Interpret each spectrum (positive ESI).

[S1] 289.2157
{{163.0743, 999}[C10H11O2+] {137.0590, 814}[C8H9O2+] {131.0490, 715}[C9H7O+] {177.0906, 560}[C11H13O2+] {145.0644, 484}[C10H9O+] {103.0545, 230}[C8H7+] {117.0693, 229}[C9H9+] {151.0740, 166}[C9H11O2+] {159.0784, 135} {164.0790, 114} {131.0846, 106}[C10H11+] {191.1079, 104} {289.2173, 95}[precursor] {178.0934, 77} {149.1325, 75}[C11H17+] {173.0963, 69}[C12H13O+] {132.0515, 63} {161.1333, 62}}
Ion formula C19H29O2+; adduct and structure open. Retention 6.4 min.

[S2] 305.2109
{{145.0640, 999}[C10H9O+] {177.0905, 848}[C11H13O2+] {137.0589, 348}[C8H9O2+] {117.0695, 291}[C9H9+] {162.0669, 287}[C10H10O2+•] {146.0679, 102} {178.0937, 90} {201.1632, 68}[C15H21+] {143.0486, 63}[C10H7O+] {115.0532, 57}[C9H7+] {163.0727, 50} {175.0750, 50}[C11H11O2+]}
Ion formula C19H29O3+; adduct and structure open. Retention 6.6 min.

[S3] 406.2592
{{137.0592, 999}[C8H9O2+] {406.2587, 168}[precursor] {360.2531, 137}[C22H34NO3+] {228.1955, 118}[C13H26NO2+] {182.1904, 113}[C12H24N+] {138.0620, 85} {177.0541, 71}[C10H9O3+] {172.1330, 60}[C9H18NO2+] {270.2067, 56}[C15H28NO3+] {224.1996, 54}[C14H26NO+]}
Likely formula C23H35NO5 ([M+H]+, ion C23H36NO5+). Retention 6.7 min.

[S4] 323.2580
{{149.1317, 999}[C11H17+] {135.1165, 650}[C10H15+] {277.2523, 646}[C19H33O+] {121.1008, 350}[C9H13+] {163.1473, 314}[C12H19+] {109.1006, 276}[C8H13+] {95.0859, 275}[C7H11+] {177.1637, 228}[C13H21+] {107.0852, 207}[C8H11+] {123.1165, 145}[C9H15+] {278.2547, 133} {150.1348, 121} {147.1162, 119}[C11H15+] {287.2368, 115}[C20H31O+] {81.0705, 108}[C6H9+] {93.0700, 100}[C7H9+] {133.1004, 99}[C10H13+] {259.2414, 98}[C19H31+]}
Level 2: Imbricatolic Acid | C20H34O3 | [M+H]+ | C=C1CCC2C(C)(C(=O)O)CCCC2(C)C1CCC(C)CCO. Retention 6.7 min.

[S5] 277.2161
{{137.0593, 999}[C8H9O2+] {149.1321, 143}[C11H17+] {93.0703, 125}[C7H9+] {107.0857, 120}[C8H11+] {121.1010, 98}[C9H13+] {135.1160, 90}[C10H15+] {138.0625, 86} {122.0355, 72} {79.0543, 54}[C6H7+] {109.1004, 48}[C8H13+] {91.0542, 48}[C7H7+] {95.0859, 42}[C7H11+]}
Ion formula C18H29O2+; adduct and structure open. Retention 6.7 min.
Possible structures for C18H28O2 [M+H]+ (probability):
2-methoxy-4-[(E)-undec-3-enyl]phenol, CCCCCCCC=CCCc1ccc(O)c(OC)c1, p=0.09
2-methoxy-4-[(E)-9-methyldec-7-enyl]phenol, COc1cc(CCCCCCC=CC(C)C)ccc1O, p=0.04
C=C(CCCCCCC)CCc1ccc(O)c(OC)c1 (in silico), p=0.03
none of these, p=0.84

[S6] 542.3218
{{483.2484, 999}[C23H41NaO7P+] {184.0728, 352} {104.1069, 345}[C5H14NO+] {484.2519, 238} {146.9811, 204}[C2H5NaO4P+] {542.3217, 156} {337.2737, 109}[C21H37O3+] {86.0969, 47}[C5H12N+] {485.2563, 47}}
Likely formula C26H50NO7P ([M+Na]+, ion C26H50NNaO7P+). Likely class: Glycerophospholipids. Retention 6.8 min.

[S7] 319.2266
{{175.1475, 999}[C13H19+] {221.1523, 454}[C14H21O2+] {119.0852, 236}[C9H11+] {133.1003, 175}[C10H13+] {147.1157, 164}[C11H15+] {176.1509, 147} {255.2100, 114}[C19H27+] {105.0693, 100}[C8H9+] {201.1622, 87}[C15H21+] {121.1002, 81}[C9H13+] {199.1476, 70}[C15H19+] {145.1013, 66}[C11H13+] {173.1320, 64}[C13H17+] {107.0852, 63}[C8H11+] {185.1325, 60}[C14H17+] {222.1572, 58} {161.1313, 51}[C12H17+] {203.1427, 45}[C14H19O+]}
Ion formula C20H31O3+; adduct and structure open. Retention 7.0 min.

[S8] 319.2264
{{175.1477, 999}[C13H19+] {191.1057, 560}[C12H15O2+] {221.1530, 417}[C14H21O2+] {176.0826, 403}[C11H12O2+•] {119.0849, 255}[C9H11+] {133.1005, 235}[C10H13+] {160.0870, 211}[C11H12O+•] {147.1163, 180}[C11H15+] {255.2096, 142}[C19H27+] {105.0701, 138}[C8H9+] {201.1623, 115}[C15H21+] {176.1505, 113} {121.1003, 104}[C9H13+] {151.0753, 99}[C9H11O2+] {145.0993, 84} {177.0871, 76} {131.0846, 76}[C10H11+] {173.1306, 73}}
Ion formula C20H31O3+; adduct and structure open. Retention 7.0 min.

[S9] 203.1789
{{105.0692, 999}[C8H9+] {119.0843, 790}[C9H11+] {147.1167, 680}[C11H15+] {133.1012, 679}[C10H13+] {145.0993, 326} {121.1001, 226}[C9H13+] {161.1315, 201}[C12H17+] {91.0541, 194}[C7H7+] {131.0843, 191}[C10H11+] {203.1791, 150}[precursor] {117.0703, 147}[C9H9+] {95.0865, 139} {159.1149, 138} {93.0689, 135}[C7H9+] {106.0743, 128} {107.0859, 121}[C8H11+] {81.0706, 112}[C6H9+] {134.1032, 109}}
Ion formula C15H23+; adduct and structure open. Retention 7.0 min.

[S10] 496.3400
{{184.0727, 999}[C5H15NO4P+] {104.1069, 230}[C5H14NO+] {496.3394, 155}[precursor] {124.9994, 76}[C2H6O4P+] {185.0754, 61} {86.0971, 46}[C5H12N+] {313.2724, 42}[C19H37O3+]}
Lipid: LPC 16:0 (C24H50NO7P, [M+H]+). Retention 7.0 min.

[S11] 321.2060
{{137.0588, 999}[C8H9O2+] {131.0483, 209}[C9H7O+] {163.0754, 181}[C10H11O2+] {138.0629, 84} {177.0912, 56}[C11H13O2+] {145.0640, 50}[C10H9O+] {147.1151, 41}}
Ion formula C19H29O4+; adduct and structure open. Retention 7.1 min.

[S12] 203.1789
{{105.0698, 999}[C8H9+] {147.1163, 747}[C11H15+] {119.0850, 642}[C9H11+] {133.1007, 533}[C10H13+] {145.1000, 322}[C11H13+] {131.0851, 266}[C10H11+] {107.0846, 247}[C8H11+] {91.0535, 238}[C7H7+] {121.1007, 230}[C9H13+] {93.0691, 225}[C7H9+] {95.0857, 222}[C7H11+] {109.1015, 211}[C8H13+] {161.1318, 174}[C12H17+] {203.1784, 152}[precursor] {117.0690, 137}[C9H9+] {79.0560, 123} {159.1153, 116}[C12H15+] {160.1234, 100}}
Ion formula C15H23+; adduct and structure open. Retention 7.1 min.

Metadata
Mass spectrometer: maXis
Method: C18 reverse phase UHPLC, maXis Impact HD, ESI positive, LC-MS/MS
Run type: blank
Project: GFOP - Food - Italy - Italy plate1
Keywords: food, Italy
